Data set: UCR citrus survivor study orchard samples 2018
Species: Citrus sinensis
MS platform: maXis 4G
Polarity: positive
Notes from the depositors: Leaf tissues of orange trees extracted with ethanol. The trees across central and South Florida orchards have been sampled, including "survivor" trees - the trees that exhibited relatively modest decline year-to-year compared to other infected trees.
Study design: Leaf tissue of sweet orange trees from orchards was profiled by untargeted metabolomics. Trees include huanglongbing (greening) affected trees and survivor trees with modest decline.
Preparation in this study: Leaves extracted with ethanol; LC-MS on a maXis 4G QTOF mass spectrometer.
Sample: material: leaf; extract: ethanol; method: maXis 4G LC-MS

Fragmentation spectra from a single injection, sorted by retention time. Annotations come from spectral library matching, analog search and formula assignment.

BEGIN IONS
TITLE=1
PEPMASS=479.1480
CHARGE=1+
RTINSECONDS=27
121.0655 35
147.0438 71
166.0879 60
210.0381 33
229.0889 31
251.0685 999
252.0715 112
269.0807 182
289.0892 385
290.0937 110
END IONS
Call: Ion formula C28H24NaO6+; adduct and structure open. (p = 0.99).
Peaks: 269.0807: C16H13O4+; 251.0685: C14H12NaO3+; 147.0438: C9H7O2+

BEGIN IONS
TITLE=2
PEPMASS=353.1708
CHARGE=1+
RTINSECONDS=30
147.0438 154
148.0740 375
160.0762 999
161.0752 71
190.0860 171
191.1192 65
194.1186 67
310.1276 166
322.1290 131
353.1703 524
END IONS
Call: C17H25N2O6+; most likely C17H24N2O6 as [M+H]+. No structure assigned. (p = 0.97).
Peaks: 353.1703: C17H25N2O6+ precursor; 322.1290: C16H20NO6+ (loss of CH5N); 310.1276: C15H20NO6+ (loss of C2H5N); 194.1186: C11H16NO2+ (loss of C6H9NO4); 190.0860: C11H12NO2+ (loss of C6H13NO4); 160.0762: C10H10NO+ (loss of C7H15NO5); 147.0438: C9H7O2+
Candidates for C17H24N2O6 [M+H]+, with the chance of each: CNCCc1c[nH]c2ccc(OC3OC(CO)C(O)C(O)C3O)cc12 (48%); other (52%)

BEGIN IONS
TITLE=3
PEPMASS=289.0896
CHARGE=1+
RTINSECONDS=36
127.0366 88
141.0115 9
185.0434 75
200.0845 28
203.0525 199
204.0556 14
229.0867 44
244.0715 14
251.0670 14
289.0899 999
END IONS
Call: C10H18NaO8+; most likely C10H18O8 as [M+Na]+. No structure assigned. (p = 0.99).
Peaks: 289.0899: C10H18NaO8+ precursor; 203.0525: C6H12NaO6+ (loss of C4H6O2); 127.0366: C4H8NaO3+ (loss of C6H10O5)
Candidates for C10H18O8 [M+Na]+, with the chance of each: CC(C)(OC1OC(CO)C(O)C(O)C1O)C(=O)O (50%); other (50%)

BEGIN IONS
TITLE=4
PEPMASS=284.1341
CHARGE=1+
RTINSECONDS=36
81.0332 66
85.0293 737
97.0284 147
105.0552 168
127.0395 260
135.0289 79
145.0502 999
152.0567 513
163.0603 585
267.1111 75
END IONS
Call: C10H22NO8+; most likely C10H18O8 as [M+NH4]+. No structure assigned. (p = 0.99).
Peaks: 163.0603: C6H11O5+ (loss of C4H11NO3); 145.0502: C6H9O4+ (loss of C4H13NO4); 135.0289: C4H7O5+ (loss of C6H15NO3); 127.0395: C6H7O3+ (loss of C4H15NO5); 105.0552: C4H9O3+ (loss of C6H13NO5); 97.0284: C5H5O2+ (loss of C5H17NO6); 85.0293: C4H5O2+ (loss of C6H17NO6); 81.0332: C5H5O+

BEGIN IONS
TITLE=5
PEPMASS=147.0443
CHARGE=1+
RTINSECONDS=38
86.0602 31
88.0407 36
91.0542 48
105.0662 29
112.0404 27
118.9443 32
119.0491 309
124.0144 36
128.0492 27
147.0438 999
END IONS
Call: Ion formula C9H7O2+; adduct and structure open. (p = 1.00).
Peaks: 147.0438: C9H7O2+ precursor; 119.0491: C8H7O+ (loss of CO); 91.0542: C7H7+ (loss of C2O2)

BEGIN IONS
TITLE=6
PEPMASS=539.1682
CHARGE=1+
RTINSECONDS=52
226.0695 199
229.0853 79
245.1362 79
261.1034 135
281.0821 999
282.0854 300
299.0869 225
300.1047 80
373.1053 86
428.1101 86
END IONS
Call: Ion formula C30H28NaO8+; adduct and structure open. (p = 0.97).
Peaks: 281.0821: C17H13O4+; 229.0853: C14H13O3+

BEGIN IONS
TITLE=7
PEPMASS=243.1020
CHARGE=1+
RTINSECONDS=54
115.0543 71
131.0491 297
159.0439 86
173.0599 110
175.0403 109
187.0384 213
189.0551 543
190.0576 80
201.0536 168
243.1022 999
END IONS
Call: Ion formula C15H15O3+; adduct and structure open. Class: Coumarins and derivatives. (p = 1.00).
Peaks: 243.1022: C15H15O3+ precursor; 189.0551: C11H9O3+ (loss of C4H6); 187.0384: C11H7O3+ (loss of C4H8); 173.0599: C11H9O2+ (loss of C4H6O); 159.0439: C10H7O2+ (loss of C5H8O); 131.0491: C9H7O+ (loss of C6H8O2); 115.0543: C9H7+ (loss of C6H8O3)

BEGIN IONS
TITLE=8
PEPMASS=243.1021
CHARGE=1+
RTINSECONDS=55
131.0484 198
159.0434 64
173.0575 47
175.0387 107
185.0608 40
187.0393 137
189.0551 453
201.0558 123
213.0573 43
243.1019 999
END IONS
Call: Ion formula C15H15O3+; adduct and structure open. Class: Coumarins and derivatives. (p = 1.00).
Peaks: 243.1019: C15H15O3+ precursor; 189.0551: C11H9O3+ (loss of C4H6); 187.0393: C11H7O3+ (loss of C4H8); 175.0387: C10H7O3+ (loss of C5H8); 159.0434: C10H7O2+ (loss of C5H8O); 131.0484: C9H7O+ (loss of C6H8O2)

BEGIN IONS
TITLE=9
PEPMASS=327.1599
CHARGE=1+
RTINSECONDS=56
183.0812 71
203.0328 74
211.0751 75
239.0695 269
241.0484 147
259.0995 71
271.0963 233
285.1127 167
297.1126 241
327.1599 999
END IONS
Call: C20H23O4+; most likely C20H22O4 as [M+H]+. No structure assigned. (p = 0.96).
Peaks: 327.1599: C20H23O4+ precursor; 297.1126: C18H17O4+ (loss of C2H6); 285.1127: C17H17O4+ (loss of C3H6); 271.0963: C16H15O4+ (loss of C4H8); 239.0695: C15H11O3+ (loss of C5H12O); 211.0751: C14H11O2+ (loss of C6H12O2); 183.0812: C13H11O+ (loss of C7H12O3)
Candidates for C20H22O4 [M+H]+, with the chance of each: Dentatin, C=CC(C)(C)c1c2c(c(OC)c3ccc(=O)oc13)C=CC(C)(C)O2 (29%); C=CC(C)(C)c1c(OC)c2c(c3ccc(=O)oc13)OC(C)(C)C=C2 (17%); other (54%)

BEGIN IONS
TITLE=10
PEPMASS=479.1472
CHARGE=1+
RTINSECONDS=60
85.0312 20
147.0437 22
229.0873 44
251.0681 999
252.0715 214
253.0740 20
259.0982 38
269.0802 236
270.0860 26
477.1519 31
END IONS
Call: Ion formula C28H24NaO6+; adduct and structure open. Class: Coumarins and derivatives. (p = 0.99).
Peaks: 269.0802: C16H13O4+; 251.0681: C14H12NaO3+

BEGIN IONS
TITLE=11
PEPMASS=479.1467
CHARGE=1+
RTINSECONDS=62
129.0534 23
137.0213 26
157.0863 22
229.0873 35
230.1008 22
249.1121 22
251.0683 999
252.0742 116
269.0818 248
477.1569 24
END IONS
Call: Ion formula C28H24NaO6+; adduct and structure open. (p = 0.92).
Peaks: 269.0818: C16H13O4+; 251.0683: C14H12NaO3+

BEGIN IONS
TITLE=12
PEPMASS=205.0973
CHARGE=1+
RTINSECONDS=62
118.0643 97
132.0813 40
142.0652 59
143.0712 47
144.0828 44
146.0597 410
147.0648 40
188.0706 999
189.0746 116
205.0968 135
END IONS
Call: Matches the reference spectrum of Tryptophan. Formula C11H12N2O2, ion [M+H]+, structure NC(Cc1c[nH]c2ccccc12)C(=O)O. Ambiguous: O=C(O)CNCc1c[nH]c2ccccc12 fits too. (Organoheterocyclic compounds / Indoles and derivatives).
Peaks: 205.0968: C11H13N2O2+ precursor; 188.0706: C11H10NO2+ (loss of NH3); 146.0597: C9H8NO+ (loss of C2H5NO); 142.0652: C10H8N+ (loss of CH5NO2); 132.0813: C9H10N+ (loss of C2H3NO2); 118.0643: C8H8N+ (loss of C3H5NO2)

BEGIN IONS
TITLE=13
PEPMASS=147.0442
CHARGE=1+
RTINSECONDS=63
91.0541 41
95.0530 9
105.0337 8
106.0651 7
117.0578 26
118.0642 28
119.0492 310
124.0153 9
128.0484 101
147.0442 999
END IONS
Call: Ion formula C9H7O2+; adduct and structure open. May be an in-source fragment. (p = 1.00).
Peaks: 147.0442: C9H7O2+ precursor; 119.0492: C8H7O+ (loss of CO); 91.0541: C7H7+ (loss of C2O2)

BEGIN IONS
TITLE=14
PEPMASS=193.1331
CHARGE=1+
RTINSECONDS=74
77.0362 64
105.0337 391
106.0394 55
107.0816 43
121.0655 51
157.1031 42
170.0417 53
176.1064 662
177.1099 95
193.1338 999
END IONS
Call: C11H17N2O+; most likely C11H16N2O as [M+H]+. No structure assigned. (p = 0.97).
Peaks: 193.1338: C11H17N2O+ precursor; 176.1064: C11H14NO+ (loss of NH3); 121.0655: C8H9O+ (loss of C3H8N2); 105.0337: C7H5O+ (loss of C4H12N2)
Candidates for C11H16N2O [M+H]+, with the chance of each: Aminobutyl benzamide, NCCCCNC(=O)c1ccccc1 (43%); N-(3-aminobutyl)benzamide, CC(N)CCNC(=O)c1ccccc1 (5%); N-(3-amino-2-methylpropyl)benzamide, CC(CN)CNC(=O)c1ccccc1 (4%); other (48%)

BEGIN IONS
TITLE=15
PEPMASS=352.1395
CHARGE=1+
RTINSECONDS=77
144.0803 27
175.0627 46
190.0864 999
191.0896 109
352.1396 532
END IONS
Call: C17H22NO7+; most likely C17H21NO7 as [M+H]+. No structure assigned. Class: Quinolines and derivatives. (p = 0.95).
Peaks: 352.1396: C17H22NO7+ precursor; 190.0864: C11H12NO2+ (loss of C6H10O5)
Candidates for C17H21NO7 [M+H]+, with the chance of each: Cn1c(=O)cc(COC2OC(CO)C(O)C(O)C2O)c2ccccc21 (in silico) (9%); Cn1c(COC2OC(CO)C(O)C(O)C2O)cc(=O)c2ccccc21 (in silico) (8%); other (83%)

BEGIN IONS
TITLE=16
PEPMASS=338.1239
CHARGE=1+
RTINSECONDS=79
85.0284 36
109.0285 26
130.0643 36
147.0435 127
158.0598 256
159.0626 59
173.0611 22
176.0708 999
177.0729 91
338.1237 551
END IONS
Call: Ion formula C16H20NO7+; adduct and structure open. Class: Organooxygen compounds. (p = 1.00).
Peaks: 338.1237: C16H20NO7+ precursor; 176.0708: C10H10NO2+ (loss of C6H10O5); 158.0598: C10H8NO+ (loss of C6H12O6); 147.0435: C9H7O2+ (loss of C7H13NO5)

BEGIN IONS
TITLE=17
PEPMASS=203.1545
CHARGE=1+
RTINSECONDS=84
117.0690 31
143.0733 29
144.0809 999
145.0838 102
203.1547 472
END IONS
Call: Ion formula C13H19N2+; adduct and structure open. Class: Indoles and derivatives. (p = 1.00).
Peaks: 203.1547: C13H19N2+ precursor; 144.0809: C10H10N+ (loss of C3H9N)
Candidates for C13H19N2 [M]+, with the chance of each: N,N,N-trimethyltryptamine, C[N+](C)(C)CCc1c[nH]c2ccccc12 (30%); other (70%)

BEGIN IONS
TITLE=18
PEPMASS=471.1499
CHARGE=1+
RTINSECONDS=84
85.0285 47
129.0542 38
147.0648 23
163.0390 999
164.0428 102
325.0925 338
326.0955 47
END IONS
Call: C21H27O12+; most likely C21H26O12 as [M+H]+. No structure assigned. (p = 0.98).
Peaks: 325.0925: C15H17O8+ (loss of C6H10O4); 163.0390: C9H7O3+; 85.0285: C4H5O2+
Candidates for C21H26O12 [M+H]+, with the chance of each: CC1OC(OCC2OC(Oc3ccc4ccc(=O)oc4c3)C(O)C(O)C2O)C(O)C(O)C1O (43%); CC1OC(OC2C(Oc3ccc4ccc(=O)oc4c3)OC(CO)C(O)C2O)C(O)C(O)C1O (6%); other (51%)

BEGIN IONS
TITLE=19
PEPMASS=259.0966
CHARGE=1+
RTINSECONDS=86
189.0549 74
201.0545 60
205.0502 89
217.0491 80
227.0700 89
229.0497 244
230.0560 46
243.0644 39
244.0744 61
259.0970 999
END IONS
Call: C15H15O4+; most likely C15H14O4 as [M+H]+. No structure assigned. Class: Coumarins and derivatives. (p = 0.89).
Peaks: 259.0970: C15H15O4+ precursor; 244.0744: C14H12O4+•; 243.0644: C14H11O4+ (loss of CH4); 229.0497: C13H9O4+ (loss of C2H6); 227.0700: C14H11O3+ (loss of CH4O); 217.0491: C12H9O4+ (loss of C3H6); 205.0502: C11H9O4+ (loss of C4H6); 201.0545: C12H9O3+ (loss of C3H6O); 189.0549: C11H9O3+ (loss of C4H6O)
Candidates for C15H14O4 [M+H]+, with the chance of each: Xanthoxyletin, COc1c2c(cc3oc(=O)ccc13)OC(C)(C)C=C2 (24%); 5-Methoxyseselin, COc1cc2c(c3oc(=O)ccc13)C=CC(C)(C)O2 (7%); other (69%)

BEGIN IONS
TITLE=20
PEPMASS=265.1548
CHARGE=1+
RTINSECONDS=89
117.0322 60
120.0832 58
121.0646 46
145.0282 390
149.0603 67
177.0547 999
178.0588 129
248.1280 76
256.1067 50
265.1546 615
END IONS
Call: [M+H]+, C14H20N2O3, COc1cc(C=CC(=O)NCCCCN)ccc1O, Feruloylputrescine [level 2] Stereochemistry is not determined. Class: Phenylpropanoids and polyketides / Cinnamic acids and derivatives.
Peaks: 265.1546: C14H21N2O3+ precursor; 248.1280: C14H18NO3+ (loss of NH3); 177.0547: C10H9O3+ feruloyl acylium; 149.0603: C9H9O2+ (*C=Cc1ccc(O)c(OC)c1); 145.0282: C9H5O2+ (loss of C5H16N2O)
